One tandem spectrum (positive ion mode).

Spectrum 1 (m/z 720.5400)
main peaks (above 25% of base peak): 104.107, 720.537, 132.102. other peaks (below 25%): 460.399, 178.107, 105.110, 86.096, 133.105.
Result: [M+H]+ of C42H73NO8. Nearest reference: DGCC 32:4; the fit is partial. (DGCC betaine lipid). Retention 1201 s.
Peaks:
- 104.107 C5H14NO+
- 132.102 C6H14NO2+
- 178.107 C7H16NO4+
- 720.537 precursor

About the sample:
Organism: Orbicella faveolata
Instrument: impact II
Preparation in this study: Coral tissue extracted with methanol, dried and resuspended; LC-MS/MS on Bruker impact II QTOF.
Health: healthy (SCTLD absent)
Time: Winter
Setting: ECA
Material: coral tissue extract
Project: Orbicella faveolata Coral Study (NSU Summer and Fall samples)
